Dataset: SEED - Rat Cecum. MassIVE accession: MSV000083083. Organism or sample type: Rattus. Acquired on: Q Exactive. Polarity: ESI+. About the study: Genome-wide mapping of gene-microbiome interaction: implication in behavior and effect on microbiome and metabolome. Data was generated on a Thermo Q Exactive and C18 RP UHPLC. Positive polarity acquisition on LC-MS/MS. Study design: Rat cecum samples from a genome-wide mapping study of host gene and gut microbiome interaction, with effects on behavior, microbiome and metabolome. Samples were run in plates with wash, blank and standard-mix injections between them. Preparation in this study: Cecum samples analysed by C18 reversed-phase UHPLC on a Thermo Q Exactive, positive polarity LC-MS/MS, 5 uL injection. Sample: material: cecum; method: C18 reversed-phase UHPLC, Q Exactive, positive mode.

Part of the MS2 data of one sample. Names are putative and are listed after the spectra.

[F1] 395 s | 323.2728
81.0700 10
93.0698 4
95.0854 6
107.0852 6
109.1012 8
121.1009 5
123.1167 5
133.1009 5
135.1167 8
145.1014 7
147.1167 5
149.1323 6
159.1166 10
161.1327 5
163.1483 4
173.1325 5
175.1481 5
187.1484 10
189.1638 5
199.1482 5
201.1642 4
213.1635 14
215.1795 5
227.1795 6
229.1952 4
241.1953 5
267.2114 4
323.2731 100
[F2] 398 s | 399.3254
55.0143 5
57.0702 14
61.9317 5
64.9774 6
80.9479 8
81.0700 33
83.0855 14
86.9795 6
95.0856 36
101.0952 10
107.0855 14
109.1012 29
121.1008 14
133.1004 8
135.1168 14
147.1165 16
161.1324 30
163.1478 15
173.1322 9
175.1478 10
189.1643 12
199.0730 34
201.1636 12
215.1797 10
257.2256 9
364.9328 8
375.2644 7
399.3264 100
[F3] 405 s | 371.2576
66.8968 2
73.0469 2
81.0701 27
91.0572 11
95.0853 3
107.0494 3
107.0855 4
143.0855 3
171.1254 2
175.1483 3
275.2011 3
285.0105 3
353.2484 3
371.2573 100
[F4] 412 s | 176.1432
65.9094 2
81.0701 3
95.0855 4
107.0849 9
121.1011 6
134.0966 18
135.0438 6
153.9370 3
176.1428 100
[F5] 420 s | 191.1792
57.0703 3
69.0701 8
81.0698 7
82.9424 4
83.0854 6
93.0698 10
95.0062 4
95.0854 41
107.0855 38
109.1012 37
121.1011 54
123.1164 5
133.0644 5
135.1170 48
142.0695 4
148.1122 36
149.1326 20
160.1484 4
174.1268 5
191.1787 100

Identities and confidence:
F1 (323.2728): Ion formula C24H35+; adduct and structure open. Estimated probability 0.94.
Peak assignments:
  m/z 81.0700 C6H9+
  m/z 93.0698 C7H9+
  m/z 95.0854 C7H11+
  m/z 107.0852 C8H11+
  m/z 109.1012 C8H13+
  m/z 121.1009 C9H13+
  m/z 123.1167 C9H15+
  m/z 133.1009 C10H13+ loss of C14H22
  m/z 135.1167 C10H15+ loss of C14H20
  m/z 145.1014 C11H13+ loss of C13H22
  m/z 147.1167 C11H15+ loss of C13H20
  m/z 149.1323 C11H17+ loss of C13H18
  m/z 159.1166 C12H15+ loss of C12H20
  m/z 161.1327 C12H17+ loss of C12H18
  m/z 163.1483 C12H19+ loss of C12H16
  m/z 173.1325 C13H17+ loss of C11H18
  m/z 175.1481 C13H19+ loss of C11H16
  m/z 187.1484 C14H19+ loss of C10H16
  m/z 189.1638 C14H21+ loss of C10H14
  m/z 199.1482 C15H19+ loss of C9H16
  m/z 201.1642 C15H21+ loss of C9H14
  m/z 213.1635 C16H21+ loss of C8H14
  m/z 215.1795 C16H23+ loss of C8H12
  m/z 227.1795 C17H23+ loss of C7H12
  m/z 229.1952 C17H25+ loss of C7H10
  m/z 241.1953 C18H25+ loss of C6H10
  m/z 267.2114 C20H27+ loss of C4H8
  m/z 323.2731 C24H35+ (precursor)
F2 (399.3254): Ion formula C27H43O2+; adduct and structure open. Class: Steroids and steroid derivatives. Estimated probability 1.00.
Chance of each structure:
  3-hydroxy-5-cholestenoic acid, CC(CCCC(C)C1CCC2C3CC=C4CC(O)CCC4(C)C3CCC12C)C(=O)O as [M+H-H2O]+: 0.09
  3beta,7beta-Dihydroxy-5beta-cholestan-26-oic acid, CC(CCCC(C)C1CCC2C3C(O)CC4CC(O)CCC4(C)C3CCC12C)C(=O)O as [M+H-2H2O]+: 0.04
  something else: 0.87
Peak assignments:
  m/z 57.0702 C4H9+
  m/z 81.0700 C6H9+
  m/z 83.0855 C6H11+
  m/z 95.0856 C7H11+
  m/z 101.0952 C6H13O+
  m/z 107.0855 C8H11+
  m/z 109.1012 C8H13+
  m/z 121.1008 C9H13+
  m/z 133.1004 C10H13+
  m/z 135.1168 C10H15+
  m/z 147.1165 C11H15+
  m/z 161.1324 C12H17+
  m/z 163.1478 C12H19+
  m/z 173.1322 C13H17+
  m/z 175.1478 C13H19+
  m/z 189.1643 C14H21+
  m/z 201.1636 C15H21+ loss of C12H22O2
  m/z 215.1797 C16H23+ loss of C11H20O2
  m/z 257.2256 C19H29+ loss of C8H14O2
  m/z 399.3264 C27H43O2+ (precursor)
F3 (371.2576): Ion formula C24H35O3+; adduct and structure open.
Peak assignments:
  m/z 81.0701 C6H9+
  m/z 95.0853 C7H11+
  m/z 107.0494 C7H7O+
  m/z 107.0855 C8H11+
  m/z 143.0855 C11H11+
  m/z 175.1483 C13H19+ loss of C11H16O3
  m/z 275.2011 C18H27O2+ loss of C6H8O
  m/z 353.2484 C24H33O2+ loss of H2O
  m/z 371.2573 C24H35O3+ (precursor)
F4 (176.1432): Ion formula C12H18N+; adduct and structure open. Estimated probability 0.99.
Peak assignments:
  m/z 81.0701 C6H9+ loss of C6H9N
  m/z 95.0855 C7H11+ loss of C5H7N
  m/z 107.0849 C8H11+ loss of C4H7N
  m/z 121.1011 C9H13+ loss of C3H5N
  m/z 134.0966 C9H12N+ loss of C3H6
  m/z 176.1428 C12H18N+ (precursor)
F5 (191.1792): Ion formula C14H23+; adduct and structure open.
Peak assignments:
  m/z 57.0703 C4H9+ loss of C10H14
  m/z 69.0701 C5H9+ loss of C9H14
  m/z 81.0698 C6H9+ loss of C8H14
  m/z 83.0854 C6H11+ loss of C8H12
  m/z 93.0698 C7H9+ loss of C7H14
  m/z 95.0854 C7H11+ loss of C7H12
  m/z 107.0855 C8H11+ loss of C6H12
  m/z 109.1012 C8H13+ loss of C6H10
  m/z 121.1011 C9H13+ loss of C5H10
  m/z 123.1164 C9H15+ loss of C5H8
  m/z 135.1170 C10H15+ loss of C4H8
  m/z 149.1326 C11H17+ loss of C3H6
  m/z 191.1787 C14H23+ (precursor)
